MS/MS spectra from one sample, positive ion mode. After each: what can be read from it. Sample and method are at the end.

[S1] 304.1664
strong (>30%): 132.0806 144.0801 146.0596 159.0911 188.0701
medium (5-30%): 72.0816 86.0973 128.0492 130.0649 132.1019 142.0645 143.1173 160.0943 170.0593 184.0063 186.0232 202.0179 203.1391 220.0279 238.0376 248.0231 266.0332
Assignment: Likely formula C16H21N3O3 ([M+H]+, ion C16H22N3O3+). Likely class: Carboxylic acids and derivatives. RT = 2.9 min.
Chance of each structure for C16H21N3O3 [M+H]+: 44% tryptophylvaline, CC(C)C(NC(=O)C(N)Cc1c[nH]c2ccccc12)C(=O)O; 26% Val-trp, CC(C)C(N)C(=O)NC(Cc1c[nH]c2ccccc12)C(=O)O; 4% 2-(2-aminopentanoylamino)-3-(1H-indol-3-yl)propanoic acid, CCCC(N)C(=O)NC(Cc1c[nH]c2ccccc12)C(=O)O; 26% none of these
Peak assignments: 72.0816: C4H10N+; 86.0973: C5H12N+; 128.0492: C9H6N+ (C7H16N2O3 lost); 130.0649: C9H8N+ (C7H14N2O3 lost); 132.0806: C9H10N+ (C7H12N2O3 lost); 132.1019: C6H14NO2+ (C10H8N2O lost); 142.0645: C10H8N+ (C6H14N2O3 lost); 143.1173: C7H15N2O+ (C9H7NO2 lost); 144.0801: C10H10N+ (C6H12N2O3 lost); 146.0596: C9H8NO+ (C7H14N2O2 lost); 159.0911: C10H11N2+ (C6H11NO3 lost); 170.0593: C11H8NO+ (C5H14N2O2 lost); 188.0701: C11H10NO2+ (C5H12N2O lost)

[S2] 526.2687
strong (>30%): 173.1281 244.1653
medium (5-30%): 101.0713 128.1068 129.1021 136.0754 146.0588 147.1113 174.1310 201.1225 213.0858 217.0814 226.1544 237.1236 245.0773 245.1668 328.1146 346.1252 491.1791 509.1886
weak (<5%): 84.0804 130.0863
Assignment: No confident match or formula. RT = 3.0 min

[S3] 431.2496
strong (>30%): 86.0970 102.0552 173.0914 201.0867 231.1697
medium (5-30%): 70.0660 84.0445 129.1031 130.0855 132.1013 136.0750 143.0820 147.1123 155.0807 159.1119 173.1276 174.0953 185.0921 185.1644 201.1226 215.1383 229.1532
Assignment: Likely formula C19H34N4O7 ([M+H]+, ion C19H35N4O7+). RT = 3.0 min.
Peak assignments: 70.0660: C4H8N+; 84.0445: C4H6NO+; 86.0970: C5H12N+; 102.0552: C4H8NO2+; 129.1031: C6H13N2O+; 130.0855: C6H12NO2+; 132.1013: C6H14NO2+; 136.0750: C8H10NO+; 143.0820: C6H11N2O2+; 147.1123: C6H15N2O2+; 155.0807: C7H11N2O2+; 159.1119: C7H15N2O2+; 173.0914: C7H13N2O3+; 173.1276: C8H17N2O2+; 185.0921: C8H13N2O3+; 185.1644: C10H21N2O+; 201.0867: C8H13N2O4+; 201.1226: C9H17N2O3+; 215.1383: C10H19N2O3+; 229.1532: C11H21N2O3+; 231.1697: C11H23N2O3+

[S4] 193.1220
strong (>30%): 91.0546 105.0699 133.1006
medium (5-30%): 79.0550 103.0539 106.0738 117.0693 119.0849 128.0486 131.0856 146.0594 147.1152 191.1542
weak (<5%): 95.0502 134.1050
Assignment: The ion is C12H17O2+. RT = 3.1 min.
Chance of each structure for C12H18O3 [M+H-H2O]+: 21% Jasmonic acid, CCC=CCC1C(=O)CCC1CC(=O)O; 4% C=C1C2CCC(C=O)(C1(C)C)C2(O)OC; 75% none of these
Peak assignments: 79.0550: C6H7+ (C6H10O2 lost); 91.0546: C7H7+ (C5H10O2 lost); 95.0502: C6H7O+ (C6H10O lost); 103.0539: C8H7+ (C4H10O2 lost); 105.0699: C8H9+ (C4H8O2 lost); 117.0693: C9H9+ (C3H8O2 lost); 119.0849: C9H11+ (C3H6O2 lost); 131.0856: C10H11+ (C2H6O2 lost); 133.1006: C10H13+ (C2H4O2 lost)

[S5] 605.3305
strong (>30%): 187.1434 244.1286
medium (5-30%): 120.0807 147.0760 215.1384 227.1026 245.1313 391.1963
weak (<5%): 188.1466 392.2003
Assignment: Likely formula C29H44N6O8 ([M+H]+, ion C29H45N6O8+). Likely class: Polypeptides. RT = 3.4 min.
Peak assignments: 120.0807: C8H10N+; 147.0760: C5H11N2O3+; 187.1434: C9H19N2O2+; 215.1384: C10H19N2O3+; 244.1286: C10H18N3O4+

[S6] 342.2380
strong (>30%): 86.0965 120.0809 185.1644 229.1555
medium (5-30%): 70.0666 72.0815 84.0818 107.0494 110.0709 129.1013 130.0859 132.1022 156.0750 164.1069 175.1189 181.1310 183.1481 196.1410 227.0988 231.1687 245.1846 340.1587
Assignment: Likely formula C17H31N3O4 ([M+H]+, ion C17H32N3O4+). Likely class: Carboxylic acids and derivatives. RT = 3.4 min.
Peak assignments: 72.0815: C4H10N+; 84.0818: C5H10N+; 86.0965: C5H12N+; 107.0494: C7H7O+; 110.0709: C5H8N3+; 120.0809: C8H10N+; 129.1013: C6H13N2O+; 130.0859: C6H12NO2+; 132.1022: C6H14NO2+; 164.1069: C10H14NO+ (C7H18N2O3 lost); 183.1481: C10H19N2O+ (C7H13NO3 lost); 185.1644: C10H21N2O+ (C7H11NO3 lost); 229.1555: C11H21N2O3+ (C6H11NO lost); 231.1687: C11H23N2O3+ (C6H9NO lost); 245.1846: C12H25N2O3+ (C5H7NO lost)

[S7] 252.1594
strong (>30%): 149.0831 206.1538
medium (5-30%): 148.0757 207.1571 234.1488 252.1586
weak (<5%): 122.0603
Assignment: Likely formula C14H21NO3 ([M+H]+, ion C14H22NO3+). RT = 3.5 min.
Peak assignments: 122.0603: C7H8NO+ (C7H14O2 lost); 148.0757: C9H10NO+ (C5H12O2 lost); 149.0831: C9H11NO+•; 206.1538: C13H20NO+ (CH2O2 lost); 234.1488: C14H20NO2+ (H2O lost); 252.1586: C14H22NO3+ (precursor)

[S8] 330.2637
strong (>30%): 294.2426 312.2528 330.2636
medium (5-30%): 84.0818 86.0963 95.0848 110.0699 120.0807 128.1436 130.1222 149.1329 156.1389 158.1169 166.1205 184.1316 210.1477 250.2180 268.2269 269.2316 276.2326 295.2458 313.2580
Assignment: Likely formula C18H35NO4 ([M+H]+, ion C18H36NO4+). RT = 3.5 min.
Peak assignments: 84.0818: C5H10N+; 86.0963: C5H12N+; 95.0848: C7H11+; 120.0807: C8H10N+; 128.1436: C8H18N+; 130.1222: C7H16NO+; 149.1329: C11H17+ (C7H19NO4 lost); 156.1389: C9H18NO+ (C9H18O3 lost); 158.1169: C8H16NO2+ (C10H20O2 lost); 250.2180: C16H28NO+ (C2H8O3 lost); 268.2269: C16H30NO2+ (C2H6O2 lost); 276.2326: C18H30NO+ (3 H2O lost); 294.2426: C18H32NO2+ (2 H2O lost); 312.2528: C18H34NO3+ (H2O lost); 330.2636: C18H36NO4+ (precursor)

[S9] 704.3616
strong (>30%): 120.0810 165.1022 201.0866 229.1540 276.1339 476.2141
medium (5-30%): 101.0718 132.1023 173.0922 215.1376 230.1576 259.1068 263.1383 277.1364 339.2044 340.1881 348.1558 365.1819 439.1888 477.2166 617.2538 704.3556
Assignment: Likely formula C33H49N7O10 ([M+H]+, ion C33H50N7O10+). Likely class: Polypeptides. RT = 3.6 min.
Peak assignments: 101.0718: C4H9N2O+; 120.0810: C8H10N+; 132.1023: C6H14NO2+; 165.1022: C9H13N2O+; 173.0922: C7H13N2O3+; 201.0866: C8H13N2O4+; 229.1540: C11H21N2O3+; 259.1068: C14H15N2O3+; 263.1383: C14H19N2O3+; 276.1339: C14H18N3O3+; 439.1888: C24H27N2O6+; 476.2141: C22H30N5O7+; 617.2538: C28H37N6O10+ (C5H13N lost); 704.3556: C33H50N7O10+ (precursor)

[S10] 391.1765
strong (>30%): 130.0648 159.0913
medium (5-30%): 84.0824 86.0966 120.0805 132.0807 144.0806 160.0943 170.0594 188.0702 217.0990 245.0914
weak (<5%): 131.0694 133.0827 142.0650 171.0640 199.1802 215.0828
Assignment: [M+H]+, C22H22N4O3, NC(Cc1c[nH]c2ccccc12)C(=O)NC(Cc1c[nH]c2ccccc12)C(=O)O, H-trp-trp-oh [level 2]. Belongs to Organic acids and derivatives / Carboxylic acids and derivatives. RT = 3.7 min.
Peak assignments: 130.0648: C9H8N+ indolylmethyl (quinolinium); 132.0807: C9H10N+ (*Cc1c[nH]c2ccccc12); 142.0650: C10H8N+; 144.0806: C10H10N+; 159.0913: C10H11N2+ tryptophan immonium; 170.0594: C11H8NO+; 188.0702: C11H10NO2+ (*C(Cc1c[nH]c2ccccc12)C(=O)O); 215.0828: C12H11N2O2+ (C10H12N2O lost); 245.0914: C13H13N2O3+ (C9H10N2 lost)

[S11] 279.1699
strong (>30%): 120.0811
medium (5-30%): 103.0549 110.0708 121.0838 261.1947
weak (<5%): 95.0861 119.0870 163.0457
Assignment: Likely formula C15H22N2O3 ([M+H]+, ion C15H23N2O3+). Likely class: Carboxylic acids and derivatives. RT = 3.8 min.
Peak assignments: 95.0861: C7H11+ (C8H12N2O3 lost); 103.0549: C8H7+ (C7H16N2O3 lost); 120.0811: C8H10N+ (C7H13NO3 lost)

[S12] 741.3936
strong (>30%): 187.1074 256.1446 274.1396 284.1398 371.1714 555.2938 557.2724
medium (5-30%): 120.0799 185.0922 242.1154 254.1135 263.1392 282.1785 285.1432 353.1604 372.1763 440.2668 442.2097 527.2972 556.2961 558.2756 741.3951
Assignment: Likely formula C36H52N8O9 ([M+H]+, ion C36H53N8O9+). Likely class: Polypeptides. RT = 3.8 min.
Peak assignments: 120.0799: C8H10N+; 185.0922: C8H13N2O3+; 187.1074: C8H15N2O3+; 256.1446: C15H18N3O+; 263.1392: C14H19N2O3+; 284.1398: C16H18N3O2+; 741.3951: C36H53N8O9+ (precursor)

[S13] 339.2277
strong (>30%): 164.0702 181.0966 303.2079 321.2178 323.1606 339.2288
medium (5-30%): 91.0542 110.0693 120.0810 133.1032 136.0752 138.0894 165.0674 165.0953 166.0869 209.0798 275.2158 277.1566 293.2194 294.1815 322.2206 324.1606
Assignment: Best ion formula, uncertain: C18H31N2O4+. RT = 3.8 min.
Peak assignments: 91.0542: C7H7+; 120.0810: C8H10N+; 136.0752: C8H10NO+; 164.0702: C9H10NO2+ (C9H21NO2 lost); 166.0869: C9H12NO2+ (C9H19NO2 lost); 181.0966: C9H13N2O2+ (C9H18O2 lost); 209.0798: C11H13O4+ (C7H18N2 lost); 277.1566: C15H21N2O3+ (C3H10O lost); 294.1815: C17H26O4+•; 303.2079: C18H27N2O2+ (2 H2O lost); 321.2178: C18H29N2O3+ (H2O lost); 339.2288: C18H31N2O4+ (precursor)

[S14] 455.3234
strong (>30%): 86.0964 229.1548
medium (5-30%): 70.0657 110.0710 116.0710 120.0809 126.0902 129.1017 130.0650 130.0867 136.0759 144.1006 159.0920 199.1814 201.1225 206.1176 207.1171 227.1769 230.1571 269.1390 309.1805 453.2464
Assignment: Likely formula C23H42N4O5 ([M+H]+, ion C23H43N4O5+). Likely class: Polypeptides. RT = 3.8 min.
Peak assignments: 70.0657: C4H8N+; 86.0964: C5H12N+; 110.0710: C5H8N3+; 116.0710: C5H10NO2+; 120.0809: C8H10N+; 129.1017: C6H13N2O+; 130.0650: C9H8N+; 130.0867: C6H12NO2+; 136.0759: C8H10NO+; 159.0920: C10H11N2+; 199.1814: C11H23N2O+; 201.1225: C9H17N2O3+; 206.1176: C12H16NO2+; 207.1171: C16H15+; 227.1769: C12H23N2O2+; 229.1548: C11H21N2O3+; 269.1390: C14H21O5+ (C9H22N4 lost); 309.1805: C16H25N2O4+ (C7H18N2O lost)

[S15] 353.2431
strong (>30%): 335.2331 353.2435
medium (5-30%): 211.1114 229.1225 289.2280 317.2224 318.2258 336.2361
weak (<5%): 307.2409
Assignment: Likely formula C19H32N2O4 ([M+H]+, ion C19H33N2O4+). Likely class: Fatty Acyls. RT = 4.0 min.
Peak assignments: 289.2280: C18H29N2O+ (CH2O2 + H2O lost); 317.2224: C19H29N2O2+ (2 H2O lost); 335.2331: C19H31N2O3+ (H2O lost); 353.2435: C19H33N2O4+ (precursor)

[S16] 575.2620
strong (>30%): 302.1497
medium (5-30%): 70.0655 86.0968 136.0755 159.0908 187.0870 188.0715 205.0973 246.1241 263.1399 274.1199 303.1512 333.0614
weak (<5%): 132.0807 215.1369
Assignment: Likely formula C30H34N6O6 ([M+H]+, ion C30H35N6O6+). Likely class: Polypeptides. RT = 4.0 min.
Chance of each structure for C30H34N6O6 [M+H]+: 18% NC(CO)C(=O)NC(Cc1c[nH]c2ccccc12)C(=O)N1CCCC1C(=O)NC(Cc1c[nH]c2ccccc12)C(=O)O (in silico); 5% NC(Cc1c[nH]c2ccccc12)C(=O)NC(CO)C(=O)N1CCCC1C(=O)NC(Cc1c[nH]c2ccccc12)C(=O)O (in silico); 77% none of these
Peak assignments: 70.0655: C4H8N+; 86.0968: C5H12N+; 132.0807: C9H10N+; 136.0755: C8H10NO+; 159.0908: C10H11N2+; 187.0870: C11H11N2O+; 188.0715: C11H10NO2+; 205.0973: C11H13N2O2+; 246.1241: C13H16N3O2+; 263.1399: C14H19N2O3+; 302.1497: C16H20N3O3+; 333.0614: C17H9N4O4+

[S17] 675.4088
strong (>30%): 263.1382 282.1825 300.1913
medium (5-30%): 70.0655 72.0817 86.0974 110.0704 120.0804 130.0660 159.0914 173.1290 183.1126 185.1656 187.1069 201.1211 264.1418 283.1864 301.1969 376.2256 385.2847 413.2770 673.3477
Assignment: Likely formula C34H54N6O8 ([M+H]+, ion C34H55N6O8+). RT = 4.3 min.
Peak assignments: 70.0655: C4H8N+; 72.0817: C4H10N+; 86.0974: C5H12N+; 110.0704: C5H8N3+; 120.0804: C8H10N+; 130.0660: C9H8N+; 159.0914: C10H11N2+; 173.1290: C8H17N2O2+; 183.1126: C9H15N2O2+; 185.1656: C10H21N2O+; 187.1069: C8H15N2O3+; 263.1382: C14H19N2O3+; 300.1913: C14H26N3O4+; 385.2847: C24H37N2O2+

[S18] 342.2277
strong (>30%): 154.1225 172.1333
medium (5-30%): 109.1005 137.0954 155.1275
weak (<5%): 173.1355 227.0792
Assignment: Likely formula C18H31NO5 ([M+H]+, ion C18H32NO5+). RT = 4.3 min.
Chance of each structure for C18H31NO5 [M+H]+: 12% O=C(O)CCCCCCCC(=O)NCC1(CC(=O)O)CCCCC1 (in silico); 88% none of these
Peak assignments: 109.1005: C8H13+; 137.0954: C9H13O+; 154.1225: C9H16NO+ (C9H16O4 lost); 172.1333: C9H18NO2+ (C9H14O3 lost)

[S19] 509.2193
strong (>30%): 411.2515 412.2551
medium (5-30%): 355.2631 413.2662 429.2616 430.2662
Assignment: Likely formula C24H38O8S ([M+Na]+, ion C24H38NaO8S+). Likely class: Steroids and steroid derivatives. RT = 4.6 min.
Chance of each structure for C24H38O8S [M+Na]+: 13% CC(CCC(=O)O)C1CCC2C3C(O)CC4CC(OS(=O)(=O)O)CCC4(C)C3CC(=O)C12C (in silico); 13% CC(CCC(=O)O)C1CCC2C3C(OS(=O)(=O)O)CC4CC(=O)CCC4(C)C3CC(O)C12C; 3% CC(CCC(=O)O)C1CCC2C3C(=O)CC4CC(O)CCC4(C)C3CC(OS(=O)(=O)O)C12C (in silico); 71% none of these
Peak assignments: 355.2631: C22H36NaO2+ (C2H2O6S lost); 411.2515: C24H36NaO4+ (H2O4S lost); 413.2662: C24H38NaO4+ (O4S lost); 429.2616: C24H38NaO5+ (SO3 lost)

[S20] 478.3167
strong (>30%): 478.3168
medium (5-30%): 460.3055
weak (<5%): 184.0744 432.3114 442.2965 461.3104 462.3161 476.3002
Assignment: Likely formula C27H43NO6 ([M+H]+, ion C27H44NO6+). Likely class: Steroids and steroid derivatives. RT = 4.6 min.
Chance of each structure for C27H43NO6 [M+H]+: 23% Pingbeimine C, CC1CCC2N(C1)CC1C(C(O)CC3(O)C1CC1C3C(O)C(=O)C3CC(O)CCC31C)C2(C)O; 4% CC1CCC2N(C1)CC1CC3CC4C(C(O)C(=O)C5CC(O)CCC54C)C3(O)C(O)C1C2(C)O; 73% none of these
Peak assignments: 432.3114: C26H42NO4+ (CH2O2 lost); 442.2965: C27H40NO4+ (2 H2O lost); 460.3055: C27H42NO5+ (H2O lost); 478.3168: C27H44NO6+ (precursor)

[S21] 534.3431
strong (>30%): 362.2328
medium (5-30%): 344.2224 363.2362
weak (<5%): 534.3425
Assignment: Unknown. RT = 4.9 min

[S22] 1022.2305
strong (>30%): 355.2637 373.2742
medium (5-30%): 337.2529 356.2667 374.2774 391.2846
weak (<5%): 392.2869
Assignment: Unassigned. RT = 4.9 min

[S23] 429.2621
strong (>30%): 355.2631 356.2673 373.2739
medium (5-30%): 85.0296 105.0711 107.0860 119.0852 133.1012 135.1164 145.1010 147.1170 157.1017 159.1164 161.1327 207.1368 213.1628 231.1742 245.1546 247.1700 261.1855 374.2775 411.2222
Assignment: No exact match. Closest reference: cholic acid, CC(CCC(=O)O)C1CCC2C3C(O)CC4CC(O)CCC4(C)C3CC(O)C12C ([M+Na]+ 431.2768), shifted by -2.0157 (-H2). Ion C24H38NaO5+, neutral C24H38O5. Most simply two fewer hydrogens (one more ring or double bond), position undetermined. The link is tentative. RT = 5.3 min.
Peak assignments: 107.0860: C8H11+; 119.0852: C9H11+; 133.1012: C10H13+; 135.1164: C10H15+; 145.1010: C11H13+; 147.1170: C11H15+; 157.1017: C12H13+; 159.1164: C12H15+; 161.1327: C12H17+; 231.1742: C16H23O+ (C8H15NaO4 lost); 245.1546: C16H21O2+ (C8H17NaO3 lost); 247.1700: C16H23O2+ (C8H15NaO3 lost); 261.1855: C17H25O2+ (C7H13NaO3 lost)

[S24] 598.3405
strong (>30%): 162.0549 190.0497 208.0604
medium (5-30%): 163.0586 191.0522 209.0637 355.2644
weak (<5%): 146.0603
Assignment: Unknown. RT = 5.6 min

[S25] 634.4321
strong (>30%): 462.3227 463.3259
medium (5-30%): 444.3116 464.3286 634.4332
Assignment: Unassigned. RT = 5.6 min

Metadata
Organism: Mus musculus
Instrument: maXis
Preparation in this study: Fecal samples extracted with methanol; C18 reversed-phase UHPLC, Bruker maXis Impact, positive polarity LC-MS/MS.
Sample: extract: methanol; method: C18 RP-UHPLC, positive mode, maXis Impact; material: feces
Title: SEED Mouse Fecal
Repository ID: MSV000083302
